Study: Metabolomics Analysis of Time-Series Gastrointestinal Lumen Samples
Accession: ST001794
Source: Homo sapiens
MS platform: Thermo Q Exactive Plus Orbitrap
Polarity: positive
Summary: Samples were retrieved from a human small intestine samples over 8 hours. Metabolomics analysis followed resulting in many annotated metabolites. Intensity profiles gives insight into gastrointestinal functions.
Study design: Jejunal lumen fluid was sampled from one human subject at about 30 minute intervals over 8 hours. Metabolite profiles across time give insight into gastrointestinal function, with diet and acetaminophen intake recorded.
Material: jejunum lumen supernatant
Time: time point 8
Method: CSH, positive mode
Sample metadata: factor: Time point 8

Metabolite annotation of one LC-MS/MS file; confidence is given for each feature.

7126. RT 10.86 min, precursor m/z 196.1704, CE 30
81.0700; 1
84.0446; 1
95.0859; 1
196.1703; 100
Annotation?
Main product ions: 95.0859 C7H11+, 84.0446 C4H6NO+, 81.0700 C6H9+. Composition C12H22NO+; not identified further.

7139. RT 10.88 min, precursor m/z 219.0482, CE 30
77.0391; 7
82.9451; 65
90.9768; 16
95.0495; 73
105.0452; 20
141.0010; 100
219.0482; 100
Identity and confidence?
C12H10O2S, seen as [M+H]+; assigned to Diphenylsulfone, O=S(=O)(c1ccccc1)c1ccccc1. Likely class: Benzene and substituted derivatives.
Chance of each structure for C12H10O2S [M+H]+: Diphenylsulfone, O=S(=O)(c1ccccc1)c1ccccc1: 0.91 | something else: 0.09

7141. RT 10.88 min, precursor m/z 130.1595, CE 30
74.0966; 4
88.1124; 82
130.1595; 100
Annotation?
Main product ions: 88.1124 C5H14N+, 74.0966 C4H12N+. Composition C8H20N+; not identified further.

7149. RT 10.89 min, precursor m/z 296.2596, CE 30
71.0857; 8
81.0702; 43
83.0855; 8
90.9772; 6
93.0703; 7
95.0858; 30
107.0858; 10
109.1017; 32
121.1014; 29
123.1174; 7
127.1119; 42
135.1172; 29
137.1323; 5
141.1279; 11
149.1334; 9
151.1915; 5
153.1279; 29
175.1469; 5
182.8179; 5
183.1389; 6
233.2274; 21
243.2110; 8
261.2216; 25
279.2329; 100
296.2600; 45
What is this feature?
Composition C18H34NO2+; not identified further.

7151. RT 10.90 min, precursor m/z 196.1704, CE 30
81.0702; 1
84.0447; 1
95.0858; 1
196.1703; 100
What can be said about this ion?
Composition C12H22NO+; not identified further.

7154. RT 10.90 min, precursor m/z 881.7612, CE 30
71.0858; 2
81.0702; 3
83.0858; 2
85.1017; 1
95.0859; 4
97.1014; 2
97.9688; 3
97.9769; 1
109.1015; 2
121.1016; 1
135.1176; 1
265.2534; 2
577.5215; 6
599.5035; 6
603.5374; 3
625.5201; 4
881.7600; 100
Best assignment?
Fragment formulas: 599.5035 C37H68NaO4+, 577.5215 C37H69O4+. C55H102NaO6+; most likely C55H102O6 as [M+Na]+. No structure assigned. Likely class: Glycerolipids.

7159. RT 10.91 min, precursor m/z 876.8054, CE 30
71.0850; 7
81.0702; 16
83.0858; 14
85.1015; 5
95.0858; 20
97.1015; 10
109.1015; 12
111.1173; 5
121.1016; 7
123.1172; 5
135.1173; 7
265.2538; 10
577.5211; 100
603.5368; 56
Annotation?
Peaks explained: 603.5368 C39H71O4+, 577.5211 C37H69O4+. Lipid: TG 52:2 (C55H102O6, [M+NH4]+).

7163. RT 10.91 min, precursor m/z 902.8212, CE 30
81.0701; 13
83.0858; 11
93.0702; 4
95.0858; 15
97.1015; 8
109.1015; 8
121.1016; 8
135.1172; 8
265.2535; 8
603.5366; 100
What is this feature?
[M+NH4]+ of TG 54:3, C57H104O6 (rule-based lipid annotation).

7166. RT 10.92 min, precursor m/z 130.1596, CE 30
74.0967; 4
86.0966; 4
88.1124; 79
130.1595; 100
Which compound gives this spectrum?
Fragments: 88.1124 C5H14N+, 86.0966 C5H12N+, 74.0967 C4H12N+. Composition C8H20N+; not identified further.

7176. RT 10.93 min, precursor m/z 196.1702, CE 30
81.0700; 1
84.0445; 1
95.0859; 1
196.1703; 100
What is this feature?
Composition C12H22NO+; not identified further.

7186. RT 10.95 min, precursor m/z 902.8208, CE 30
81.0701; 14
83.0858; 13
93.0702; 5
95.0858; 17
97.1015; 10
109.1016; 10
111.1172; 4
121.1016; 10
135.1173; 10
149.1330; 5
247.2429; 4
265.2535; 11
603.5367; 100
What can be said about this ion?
Assigned ions: 603.5367 C39H71O4+, 95.0858 C7H11+. Lipid: TG 54:3 (C57H104O6, [M+NH4]+).

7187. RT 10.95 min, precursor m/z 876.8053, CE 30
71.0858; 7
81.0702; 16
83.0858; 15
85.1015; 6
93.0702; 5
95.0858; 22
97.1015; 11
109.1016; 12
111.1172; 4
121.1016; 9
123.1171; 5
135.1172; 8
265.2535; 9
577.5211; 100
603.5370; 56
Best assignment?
triacylglycerol; TG 52:2; C55H102O6; [M+NH4]+. Sum composition; the individual chains are not resolved.

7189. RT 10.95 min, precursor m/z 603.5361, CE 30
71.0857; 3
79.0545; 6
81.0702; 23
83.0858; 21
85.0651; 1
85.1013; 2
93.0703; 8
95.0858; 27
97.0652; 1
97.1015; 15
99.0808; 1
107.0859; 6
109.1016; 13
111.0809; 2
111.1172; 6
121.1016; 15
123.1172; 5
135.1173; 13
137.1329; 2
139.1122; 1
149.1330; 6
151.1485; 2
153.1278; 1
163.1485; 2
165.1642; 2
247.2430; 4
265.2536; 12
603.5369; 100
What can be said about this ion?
Composition C39H71O4+; not identified further.

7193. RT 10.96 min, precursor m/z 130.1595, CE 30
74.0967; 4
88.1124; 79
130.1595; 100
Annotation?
Composition C8H20N+; not identified further.

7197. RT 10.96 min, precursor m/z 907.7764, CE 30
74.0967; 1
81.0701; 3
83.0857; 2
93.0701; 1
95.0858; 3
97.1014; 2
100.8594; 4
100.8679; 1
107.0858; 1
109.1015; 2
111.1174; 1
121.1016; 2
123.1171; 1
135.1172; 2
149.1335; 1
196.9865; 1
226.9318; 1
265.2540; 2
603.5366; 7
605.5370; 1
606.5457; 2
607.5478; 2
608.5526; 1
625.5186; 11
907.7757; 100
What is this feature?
C57H104NaO6+; most likely C57H104O6 as [M+Na]+. No structure assigned.

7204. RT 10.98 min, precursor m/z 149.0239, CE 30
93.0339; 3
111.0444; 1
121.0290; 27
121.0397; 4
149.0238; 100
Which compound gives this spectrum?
Composition C8H5O3+; not identified further.

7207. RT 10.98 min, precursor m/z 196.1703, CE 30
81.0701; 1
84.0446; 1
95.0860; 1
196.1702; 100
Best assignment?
Composition C12H22NO+; not identified further.

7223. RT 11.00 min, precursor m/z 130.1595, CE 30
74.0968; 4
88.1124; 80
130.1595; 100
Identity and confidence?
Composition C8H20N+; not identified further.

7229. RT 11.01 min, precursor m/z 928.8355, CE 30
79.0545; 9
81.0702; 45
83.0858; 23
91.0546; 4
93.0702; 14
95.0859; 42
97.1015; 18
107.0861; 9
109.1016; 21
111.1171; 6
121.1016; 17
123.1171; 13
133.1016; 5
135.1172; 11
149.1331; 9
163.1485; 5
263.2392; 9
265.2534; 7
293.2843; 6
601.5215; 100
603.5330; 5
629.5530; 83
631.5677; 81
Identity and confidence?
No confident match or formula.

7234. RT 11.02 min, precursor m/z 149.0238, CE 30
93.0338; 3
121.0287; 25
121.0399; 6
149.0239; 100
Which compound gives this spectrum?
Composition C8H5O3+; not identified further. Possibly formed in the source.

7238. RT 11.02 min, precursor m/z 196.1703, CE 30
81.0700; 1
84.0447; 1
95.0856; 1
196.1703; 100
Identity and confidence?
Fragments: 95.0856 C7H11+, 84.0447 C4H6NO+, 81.0700 C6H9+. Composition C12H22NO+; not identified further.

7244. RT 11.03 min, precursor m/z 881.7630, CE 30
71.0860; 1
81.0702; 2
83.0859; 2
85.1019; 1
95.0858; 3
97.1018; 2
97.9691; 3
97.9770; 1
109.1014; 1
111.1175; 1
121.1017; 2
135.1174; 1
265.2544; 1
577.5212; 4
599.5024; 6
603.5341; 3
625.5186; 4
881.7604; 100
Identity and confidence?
C55H102NaO6+; most likely C55H102O6 as [M+Na]+. No structure assigned.
